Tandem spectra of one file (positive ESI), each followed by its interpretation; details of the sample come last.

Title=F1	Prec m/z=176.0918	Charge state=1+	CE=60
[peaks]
70.066;100.0 "C4H8N+"
87.045;77.7 "C4H7O2+ (C3H7NO2 lost)"
98.060;67.6 "C5H8NO+ (C2H6O3 lost)"
71.930;42.5
55.935;33.6
176.092;31.9 "C7H14NO4+ precursor"
116.071;30.2 "C5H10NO2+ (C2H4O2 lost)"
112.076;28.5 "C6H10NO+ (CH2O2 + H2O lost)"
84.081;24.7 "C5H10N+ (C2H4O4 lost)"
72.938;22.9
69.034;21.6 "C4H5O+"
148.977;19.7
130.086;14.2 "C6H12NO2+ (CH2O2 lost)"
128.951;13.6
END
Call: Ion C7H14NO4+, likely [M+H]+ of C7H13NO4; structure open. Likely class: Carboxylic acids and derivatives. Retention time: 110 s.
Candidates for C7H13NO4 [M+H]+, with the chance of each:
- Spermidic acid, O=C(O)CCCNCCC(=O)O 39%
- other 61%

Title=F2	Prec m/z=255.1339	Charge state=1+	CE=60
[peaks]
84.081;100.0 "C5H10N+"
126.055;17.4 "C6H8NO2+"
130.086;11.9 "C6H12NO2+"
108.045;10.7 "C6H6NO+"
56.050;10.3 "C3H6N+"
123.056;9.5 "C6H7N2O+"
67.055;7.7 "C5H7+"
110.072;5.2
255.134;3.9 "C12H19N2O4+ precursor"
80.050;3.6
END
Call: Ion C12H19N2O4+, likely [M+H]+ of C12H18N2O4; structure open. Retention time: 106 s.
Candidates, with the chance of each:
- NC(CCCC[n+]1cc(O)cc(CO)c1)C(=O)O as [M]+ 12%
- Pyridosine, Cc1cc(=O)c(O)cn1CCCCC(N)C(=O)O as [M+H]+ 10%
- Cc1c(O)c(=O)ccn1CCCCC(N)C(=O)O as [M+H]+ 4%
- other 74%

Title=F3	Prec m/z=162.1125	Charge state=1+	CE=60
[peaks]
162.112;100.0 "C7H16NO3+ precursor"
58.066;98.5 "C3H8N+"
116.972;56.5
59.074;48.9
57.936;27.7
60.082;27.4 "C3H10N+"
70.066;22.2 "C4H8N+ (C3H8O3 lost)"
58.944;21.2
103.039;18.3 "C4H7O3+ (C3H9N lost)"
85.029;17.2 "C4H5O2+ (C3H11NO lost)"
75.946;15.5
102.092;14.2 "C5H12NO+ (C2H4O2 lost)"
117.980;13.5
84.081;9.8 "C5H10N+ (C2H6O3 lost)"
END
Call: Composition C7H16NO3+; not identified further. Retention time: 93 s.

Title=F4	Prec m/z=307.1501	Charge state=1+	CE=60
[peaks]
70.066;100.0 "C4H8N+"
84.081;47.0 "C5H10N+"
116.071;39.4 "C5H10NO2+"
55.935;9.9
72.938;8.5
82.066;6.6 "C5H8N+"
56.050;6.1 "C3H6N+"
67.055;5.9 "C5H7+"
110.060;5.6 "C6H8NO+"
245.095;5.6
249.172;5.0
69.034;5.0 "C4H5O+"
197.891;4.5
83.050;4.3 "C5H7O+"
END
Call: Ion C12H23N2O7+, likely [M+H]+ of C12H22N2O7; structure open. Retention time: 115 s.

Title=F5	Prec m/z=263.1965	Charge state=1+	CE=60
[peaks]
132.102;100.0 "C6H14NO2+"
58.066;37.4 "C3H8N+"
59.074;30.8
END
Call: Composition C12H27N2O4+; not identified further. Retention time: 104 s.

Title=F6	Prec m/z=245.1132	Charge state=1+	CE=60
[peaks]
245.113;100.0 "C10H17N2O5+ precursor"
186.100;50.0
137.071;40.2 "C7H9N2O+"
84.081;25.5 "C5H10N+"
150.079;20.6 "C8H10N2O+•"
110.060;17.8 "C6H8NO+"
70.066;17.7 "C4H8N+"
230.090;12.3 "C9H14N2O5+•"
184.085;11.2 "C8H12N2O3+•"
82.066;9.6 "C5H8N+"
56.050;9.2 "C3H6N+"
80.050;7.2 "C5H6N+"
163.086;7.1 "C9H11N2O+ (CH6O4 lost)"
96.045;7.1 "C5H6NO+"
END
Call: Best structure, with high confidence: palythine, COC1C(=N)CC(O)(CO)CC1=NCC(=O)O (C10H16N2O5, [M+H]+). Retention time: 108 s.
Candidates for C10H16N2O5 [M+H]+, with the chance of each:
- palythine, COC1C(=N)CC(O)(CO)CC1=NCC(=O)O 91%
- other 9%

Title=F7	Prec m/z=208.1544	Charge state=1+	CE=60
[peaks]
208.154;100.0 "C9H22NO4+ precursor"
58.066;51.0 "C3H8N+"
84.081;38.3 "C5H10N+"
70.066;37.9 "C4H8N+"
102.092;37.3 "C5H12NO+"
56.050;13.2 "C3H6N+"
120.102;12.5 "C5H14NO2+ (C4H8O2 lost)"
72.938;9.8
152.062;9.3
67.055;8.9 "C5H7+"
55.935;8.8
88.076;8.3 "C4H10NO+"
60.045;7.6 "C2H6NO+"
90.948;6.3
END
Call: Composition C9H22NO4+; not identified further. Retention time: 112 s.

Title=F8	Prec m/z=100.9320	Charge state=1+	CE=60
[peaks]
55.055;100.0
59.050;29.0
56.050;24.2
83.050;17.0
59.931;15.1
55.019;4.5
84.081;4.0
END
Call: Not annotated. Retention time: 113 s.

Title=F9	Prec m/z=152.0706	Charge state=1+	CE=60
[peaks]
134.060;100.0 "C8H8NO+ (H2O lost)"
92.900;45.3
152.071;20.8 "C8H10NO2+ precursor"
79.055;20.4 "C6H7+ (C2H3NO2 lost)"
95.050;17.9 "C6H7O+ (C2H3NO lost)"
106.066;13.2 "C7H8N+ (CH2O2 lost)"
65.039;12.9 "C5H5+ (C3H5NO2 lost)"
53.039;11.9 "C4H5+ (C4H5NO2 lost)"
81.058;11.0
124.076;9.4 "C7H10NO+ (CO lost)"
80.050;8.8 "C5H6N+ (C3H4O2 lost)"
135.063;8.1
94.065;7.5 "C6H8N+ (C2H2O2 lost)"
END
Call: Ion C8H10NO2+, likely [M+H]+ of C8H9NO2; structure open. Retention time: 93 s.

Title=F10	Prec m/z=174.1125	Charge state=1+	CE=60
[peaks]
70.066;100.0 "C4H8N+"
128.107;77.6 "C7H14NO+ (CH2O2 lost)"
110.097;65.1 "C7H12N+ (CH2O2 + H2O lost)"
174.112;42.4 "C8H16NO3+ precursor"
156.102;25.1 "C8H14NO2+ (H2O lost)"
72.938;22.7
82.066;22.5 "C5H8N+ (C3H8O3 lost)"
96.081;19.7 "C6H10N+ (C2H6O3 lost)"
114.055;19.3 "C5H8NO2+ (C3H8O lost)"
128.071;18.0 "C6H10NO2+ (C2H6O lost)"
55.055;16.7 "C4H7+"
59.050;15.9 "C3H7O+"
68.050;14.2 "C4H6N+"
55.935;11.8
END
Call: Ion C8H16NO3+, likely [M+H]+ of C8H15NO3; structure open. Retention time: 141 s.

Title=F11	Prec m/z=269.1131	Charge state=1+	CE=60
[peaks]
84.081;100.0 "C5H10N+"
130.086;18.8 "C6H12NO2+"
56.050;11.1 "C3H6N+"
112.040;6.2 "C5H6NO2+"
67.055;4.6 "C5H7+"
140.034;3.1
END
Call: Ion C12H17N2O5+, likely [M+H]+ of C12H16N2O5; structure open. Retention time: 108 s.
Candidates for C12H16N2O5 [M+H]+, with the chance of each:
- NC(CCCCn1cc(C(=O)O)ccc1=O)C(=O)O 25%
- NC(CCCCn1c(C(=O)O)cccc1=O)C(=O)O (in silico) 3%
- other 72%

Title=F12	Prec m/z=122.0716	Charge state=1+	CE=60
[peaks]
81.045;100.0 "C4H5N2+ (C2H3N lost)"
122.071;84.0 "C6H8N3+ precursor"
54.035;27.2 "C3H4N+ (C3H4N2 lost)"
80.050;18.5 "C5H6N+ (CH2N2 lost)"
95.050;18.2
62.930;11.4
79.055;10.2
105.004;8.3
105.034;7.7
53.039;3.8
56.050;3.4
67.055;3.3
END
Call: Composition C6H8N3+; not identified further. Retention time: 97 s.

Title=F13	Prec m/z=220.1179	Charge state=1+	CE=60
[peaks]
85.065;100.0 "C5H9O+"
174.112;82.2 "C8H16NO3+ (CH2O2 lost)"
67.055;71.7 "C5H7+"
220.118;64.2 "C9H18NO5+ precursor"
55.935;49.0
128.107;39.4 "C7H14NO+ (C2H4O4 lost)"
56.966;29.7
57.071;26.6 "C4H9+"
58.066;11.3 "C3H8N+"
156.102;10.2 "C8H14NO2+ (CH2O2 + H2O lost)"
72.938;8.7
65.039;8.4 "C5H5+"
68.050;7.3 "C4H6N+"
70.066;6.5 "C4H8N+"
END
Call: Ion C9H18NO5+, likely [M+H]+ of C9H17NO5; structure open. Retention time: 144 s.

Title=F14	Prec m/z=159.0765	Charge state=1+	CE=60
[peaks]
70.066;100.0 "C4H8N+ (C2H3NO3 lost)"
113.071;20.5 "C5H9N2O+ (CH2O2 lost)"
56.943;19.7
72.938;19.3
113.964;19.3
131.974;6.7
159.077;6.2 "C6H11N2O3+ precursor"
90.948;5.7
114.055;4.0 "C5H8NO2+ (CH3NO lost)"
55.935;4.0
END
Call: Composition C6H11N2O3+; not identified further. Retention time: 91 s.

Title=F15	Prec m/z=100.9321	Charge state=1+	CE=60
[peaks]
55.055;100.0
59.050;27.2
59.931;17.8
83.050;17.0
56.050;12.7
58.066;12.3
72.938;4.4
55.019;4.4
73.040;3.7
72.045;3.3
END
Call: Unassigned. Retention time: 125 s.

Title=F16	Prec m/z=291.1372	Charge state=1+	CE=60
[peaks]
84.081;100.0 "C5H10N+"
130.086;13.4 "C6H12NO2+"
56.050;9.9 "C3H6N+"
67.055;6.8 "C5H7+"
70.066;3.9
273.146;3.5
82.066;3.5
END
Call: Formula only (level 4): C12H22N2O4S, [M+H]+. Retention time: 98 s.

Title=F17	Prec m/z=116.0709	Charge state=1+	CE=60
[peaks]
70.066;100.0 "C4H8N+ (CH2O2 lost)"
116.071;9.3 "C5H10NO2+ precursor"
END
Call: Composition C5H10NO2+; not identified further. Likely class: Carboxylic acids and derivatives. Retention time: 102 s.
Candidates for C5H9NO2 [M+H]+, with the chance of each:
- Proline, O=C(O)C1CCCN1 32%
- other 68%

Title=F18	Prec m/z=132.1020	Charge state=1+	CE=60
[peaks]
58.066;100.0 "C3H8N+ (C3H6O2 lost)"
132.102;87.8 "C6H14NO2+ precursor"
59.074;65.9
72.938;9.8
END
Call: Composition C6H14NO2+; not identified further. Retention time: 102 s.
Candidates, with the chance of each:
- Alanine betaine, CC(C(=O)[O-])[N+](C)(C)C as [M+H]+ 38%
- Beta-alanine betaine, C[N+](C)(C)CCC(=O)[O-] as [M+H]+ 5%
- (3-hydroxy-2-oxopropyl)-trimethylazanium, C[N+](C)(C)CC(=O)CO as [M]+ 5%
- (1-hydroxy-2-oxopropyl)-trimethylazanium, CC(=O)C(O)[N+](C)(C)C as [M]+ 4%
- other 48%

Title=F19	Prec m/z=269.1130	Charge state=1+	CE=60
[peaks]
84.081;100.0 "C5H10N+"
130.086;25.5 "C6H12NO2+"
56.050;10.0 "C3H6N+"
112.040;7.2 "C5H6NO2+"
67.055;4.8 "C5H7+"
END
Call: Ion C12H17N2O5+, likely [M+H]+ of C12H16N2O5; structure open. Retention time: 131 s.
Candidates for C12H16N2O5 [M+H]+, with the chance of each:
- NC(CCCCn1cc(C(=O)O)ccc1=O)C(=O)O 25%
- NC(CCCCn1c(C(=O)O)cccc1=O)C(=O)O (in silico) 3%
- other 72%

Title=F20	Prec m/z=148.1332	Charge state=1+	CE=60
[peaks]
148.133;100.0 "C7H18NO2+ precursor"
60.082;27.2 "C3H10N+ (C4H8O2 lost)"
84.045;9.9
58.066;3.1 "C3H8N+ (C4H10O2 lost)"
71.930;2.1
72.938;1.8
89.060;1.7
56.050;1.7 "C3H6N+ (C4H12O2 lost)"
102.056;1.7
89.940;1.6
107.951;1.5
125.961;1.3
65.039;1.2 "C5H5+ (C2H13NO2 lost)"
130.050;1.1
END
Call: Composition C7H18NO2+; not identified further. Retention time: 104 s.
Candidates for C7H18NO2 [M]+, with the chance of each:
- 2,4-dihydroxybutyl(trimethyl)azanium, C[N+](C)(C)CC(O)CCO 15%
- 2-(2-hydroxyethoxy)ethyl-trimethylazanium, C[N+](C)(C)CCOCCO 11%
- CC(O)C(O)C[N+](C)(C)C (in silico) 9%
- 1,3-dihydroxybutan-2-yl(trimethyl)azanium, CC(O)C(CO)[N+](C)(C)C 5%
- other 60%

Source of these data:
Organism: Rattus norvegicus
Acquired on: Thermo Q Exactive Orbitrap
Preparation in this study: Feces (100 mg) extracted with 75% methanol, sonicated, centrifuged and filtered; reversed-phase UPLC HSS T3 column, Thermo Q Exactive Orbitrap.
Material: feces
Health: CCl4-induced liver fibrosis
Dose: 100 mg/kg body weight
Time: 2 weeks
Run details: sample source: Sily
Title: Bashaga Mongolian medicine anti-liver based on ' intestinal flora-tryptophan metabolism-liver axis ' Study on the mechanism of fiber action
